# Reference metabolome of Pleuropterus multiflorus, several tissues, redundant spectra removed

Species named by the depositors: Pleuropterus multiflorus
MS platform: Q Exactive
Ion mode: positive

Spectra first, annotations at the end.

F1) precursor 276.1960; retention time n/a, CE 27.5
55.0551 / 1, 59.0501 / 2, 118.0655 / 12 <C8H8N+>, 132.0811 / 3 <C9H10N+>, 133.0889 / 1, 146.0963 / 4 <C10H12N+>, 176.1436 / 58 <C12H18N+>, 276.1961 / 100 <C17H26NO2+ (precursor)>
F2) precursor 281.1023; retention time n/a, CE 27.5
55.0552 / 10 <C4H7+>, 57.0344 / 30 <C3H5O+>, 67.0551 / 24 <C5H7+>, 69.0708 / 6 <C5H9+>, 71.0136 / 5 <C3H3O2+>, 79.0550 / 26 <C6H7+>, 81.0343 / 5 <C5H5O+>, 81.0706 / 19 <C6H9+>, 83.0498 / 9 <C5H7O+>, 91.0549 / 20 <C7H7+>, 93.0705 / 22 <C7H9+>, 95.0498 / 9 <C6H7O+>, 95.0861 / 15 <C7H11+>, 105.0703 / 15 <C8H9+>, 107.0862 / 8 <C8H11+>, 113.0236 / 6 <C5H5O3+>, 119.0861 / 7 <C9H11+>, 121.0651 / 9 <C8H9O+>, 133.0648 / 8 <C9H9O+>, 147.1169 / 9 <C11H15+>, 171.1169 / 7, 177.0551 / 5 <C10H9O3+>, 179.0343 / 7 <C9H7O4+>, 187.0239 / 7 <C7H7O6+ (loss of C7H10)>, 193.0863 / 5 <C11H13O3+ (loss of C3H4O3)>, 197.0449 / 11 <C9H9O5+ (loss of C5H8O)>, 203.0703 / 6 <C12H11O3+ (loss of C2H6O3)>, 207.0653 / 7 <C11H11O4+ (loss of C3H6O2)>, 217.0861 / 8 <C13H13O3+ (loss of CH2O2 + H2O)>, 221.0455 / 9 <C11H9O5+ (loss of C3H8O)>, 221.0809 / 12 <C12H13O4+ (loss of C2H4O2)>, 225.0762 / 8 <C11H13O5+ (loss of C3H4O)>, 239.1472 / 8, 245.0810 / 22 <C14H13O4+ (loss of 2 H2O)>, 263.0916 / 100 <C14H15O5+ (loss of H2O)>, 281.1027 / 28 <C14H17O6+ (precursor)>
F3) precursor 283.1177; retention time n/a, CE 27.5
67.0550 / 3, 69.0703 / 2, 79.0546 / 2, 81.0707 / 3, 93.0705 / 3, 95.0496 / 4, 95.0863 / 3, 107.0856 / 2, 121.0283 / 2, 123.0444 / 5 <C7H7O2+>, 151.0391 / 9 <C8H7O3+>, 163.0392 / 3, 163.1123 / 4, 167.0333 / 2, 169.0496 / 18 <C8H9O4+>, 179.0340 / 28 <C9H7O4+>, 181.0495 / 7 <C9H9O4+>, 185.0450 / 3, 187.0390 / 4, 197.0446 / 86 <C9H9O5+ (loss of C5H10O)>, 205.0495 / 17 <C11H9O4+ (loss of C3H10O2)>, 209.0441 / 6 <C10H9O5+ (loss of C4H10O)>, 223.0601 / 100 <C11H11O5+ (loss of C3H8O)>, 227.1281 / 3, 239.0915 / 22 <C12H15O5+ (loss of C2H4O)>, 247.0963 / 2, 265.1074 / 22 <C14H17O5+ (loss of H2O)>, 283.1182 / 36 <C14H19O6+ (precursor)>
F4) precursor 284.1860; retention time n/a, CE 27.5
70.0296 / 3, 79.0550 / 2, 81.0708 / 2, 93.0705 / 4, 107.0859 / 2, 108.0813 / 8 <C7H10N+>, 122.0968 / 7 <C8H12N+>, 135.1171 / 3, 136.1122 / 3, 150.1280 / 10 <C10H16N+>, 151.1360 / 7, 178.1595 / 4 <C12H20N+>, 194.1540 / 3, 210.1491 / 3, 240.1598 / 100 <C13H22NO3+ (loss of C2H4O)>, 242.1749 / 4 <C13H24NO3+ (loss of C2H2O)>, 266.1030 / 3, 284.1860 / 71 <C15H26NO4+ (precursor)>
F5) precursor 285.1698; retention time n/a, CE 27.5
55.0552 / 8 <C4H7+>, 57.0345 / 6 <C3H5O+>, 67.0551 / 13 <C5H7+>, 69.0706 / 4, 79.0550 / 12 <C6H7+>, 81.0342 / 100 <C5H5O+>, 81.0707 / 14 <C6H9+>, 83.0496 / 7 <C5H7O+>, 83.0862 / 25 <C6H11+>, 85.0290 / 5 <C4H5O2+>, 91.0548 / 17 <C7H7+>, 93.0705 / 8 <C7H9+>, 95.0497 / 27 <C6H7O+>, 95.0862 / 6 <C7H11+>, 105.0704 / 11 <C8H9+>, 107.0496 / 5 <C7H7O+>, 107.0860 / 4, 111.0807 / 11 <C7H11O+>, 119.0859 / 10 <C9H11+>, 121.1017 / 4 <C9H13+>, 129.0701 / 7 <C10H9+>, 131.0853 / 7 <C10H11+>, 133.1014 / 4 <C10H13+>, 147.0807 / 4, 147.1171 / 9 <C11H15+>, 149.0964 / 5 <C10H13O+>, 157.1015 / 13 <C12H13+>, 165.1280 / 4, 175.1119 / 12 <C12H15O+>, 193.1226 / 62 <C12H17O2+ (loss of C3H8O3)>, 211.1331 / 11 <C12H19O3+ (loss of C3H6O2)>, 229.0494 / 7, 242.0573 / 12, 267.1590 / 17 <C15H23O4+ (loss of H2O)>, 270.0521 / 7, 285.1667 / 8
F6) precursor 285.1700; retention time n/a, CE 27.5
55.0551 / 21 <C4H7+>, 57.0344 / 40 <C3H5O+>, 67.0551 / 40 <C5H7+>, 69.0343 / 9 <C4H5O+>, 69.0708 / 13 <C5H9+>, 71.0500 / 9 <C4H7O+>, 79.0550 / 35 <C6H7+>, 81.0343 / 99 <C5H5O+>, 81.0707 / 49 <C6H9+>, 83.0498 / 18 <C5H7O+>, 83.0862 / 34 <C6H11+>, 85.0291 / 63 <C4H5O2+>, 91.0549 / 49 <C7H7+>, 93.0706 / 23 <C7H9+>, 95.0498 / 42 <C6H7O+>, 95.0862 / 20 <C7H11+>, 105.0704 / 35 <C8H9+>, 107.0497 / 10 <C7H7O+>, 107.0861 / 13 <C8H11+>, 109.0652 / 9 <C7H9O+>, 111.0808 / 20 <C7H11O+>, 119.0860 / 27 <C9H11+>, 121.1015 / 18 <C9H13+>, 129.0703 / 18 <C10H9+>, 131.0858 / 17 <C10H11+>, 133.1013 / 15 <C10H13+>, 147.1169 / 28 <C11H15+>, 149.0966 / 9 <C10H13O+>, 157.1013 / 23 <C12H13+>, 175.1122 / 29 <C12H15O+>, 193.1226 / 93 <C12H17O2+ (loss of C3H8O3)>, 211.1332 / 59 <C12H19O3+ (loss of C3H6O2)>, 242.0580 / 23, 267.1587 / 14 <C15H23O4+ (loss of H2O)>, 270.0527 / 14, 285.1694 / 100 <C15H25O5+ (precursor)>
F7) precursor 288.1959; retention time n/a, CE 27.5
57.0344 / 1, 67.0551 / 9 <C5H7+>, 69.0343 / 2, 71.0501 / 1, 95.0498 / 5 <C6H7O+>, 97.0290 / 2, 98.9759 / 2, 113.0602 / 2 <C6H9O2+>, 118.0655 / 7 <C8H8N+>, 132.0809 / 2 <C9H10N+>, 133.0886 / 1, 146.0966 / 2 <C10H12N+>, 153.0186 / 1, 154.0215 / 1, 176.1436 / 55 <C12H18N+>, 186.1280 / 5 <C13H16N+>, 200.1436 / 3 <C14H18N+ (loss of C4H8O2)>, 214.1588 / 2, 219.0184 / 2, 228.1755 / 2, 229.0857 / 2, 237.0282 / 2, 242.1906 / 1, 244.2062 / 43 <C17H26N+ (loss of CO2)>, 247.0966 / 4, 288.1959 / 100 <C18H26NO2+ (precursor)>
F8) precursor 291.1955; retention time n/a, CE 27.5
55.0188 / 2 <C3H3O+>, 55.0552 / 6 <C4H7+>, 67.0551 / 4 <C5H7+>, 69.0342 / 1 <C4H5O+>, 69.0708 / 4 <C5H9+>, 79.0550 / 5 <C6H7+>, 81.0706 / 6 <C6H9+>, 83.0863 / 4 <C6H11+>, 91.0549 / 5 <C7H7+>, 93.0705 / 5 <C7H9+>, 95.0497 / 2 <C6H7O+>, 95.0861 / 2 <C7H11+>, 97.1017 / 3 <C7H13+>, 105.0704 / 5 <C8H9+>, 107.0498 / 2 <C7H7O+>, 107.0859 / 3 <C8H11+>, 109.1017 / 1 <C8H13+>, 117.0707 / 2 <C9H9+>, 119.0495 / 1 <C8H7O+>, 119.0859 / 5 <C9H11+>, 121.0649 / 2 <C8H9O+>, 121.1015 / 2 <C9H13+>, 123.0807 / 1 <C8H11O+>, 125.0964 / 1 <C8H13O+>, 129.0701 / 1 <C10H9+>, 131.0858 / 3 <C10H11+>, 133.0652 / 3 <C9H9O+>, 133.1013 / 1 <C10H13+>, 134.0729 / 1 <C9H10O+•>, 145.1013 / 1 <C11H13+>, 147.0806 / 2 <C10H11O+>, 149.0962 / 1 <C10H13O+>, 161.0965 / 1 <C11H13O+>, 249.1485 / 2 <C15H21O3+ (loss of C3H6)>, 273.1850 / 3 <C18H25O2+ (loss of H2O)>, 291.1956 / 100 <C18H27O3+ (precursor)>

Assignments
F1 (276.1960): Ion formula C17H26NO2+; adduct and structure open.
F2 (281.1023): Likely formula C14H16O6 ([M+H]+, ion C14H17O6+). Confidence 0.92.
F3 (283.1177): Likely formula C14H18O6 ([M+H]+, ion C14H19O6+).
F4 (284.1860): Ion formula C15H26NO4+; adduct and structure open.
F5 (285.1698): Likely formula C15H24O5 ([M+H]+, ion C15H25O5+). Likely class: Fatty Acyls. Confidence 0.72.
Possible structures for C15H24O5 [M+H]+ (probability): 11% O=C(CCCCCCCc1ccco1)OCC(O)CO (in silico); 10% CCC=CCC1C(=O)CCC1CC(=O)OCC(O)CO; 79% not listed
F6 (285.1700): Likely formula C15H24O5 ([M+H]+, ion C15H25O5+). Likely class: Fatty Acyls.
Possible structures for C15H24O5 [M+H]+ (probability): 11% O=C(CCCCCCCc1ccco1)OCC(O)CO (in silico); 10% CCC=CCC1C(=O)CCC1CC(=O)OCC(O)CO; 79% not listed
F7 (288.1959): Ion formula C18H26NO2+; adduct and structure open. Confidence 0.99.
F8 (291.1955): Ion formula C18H27O3+; adduct and structure open.
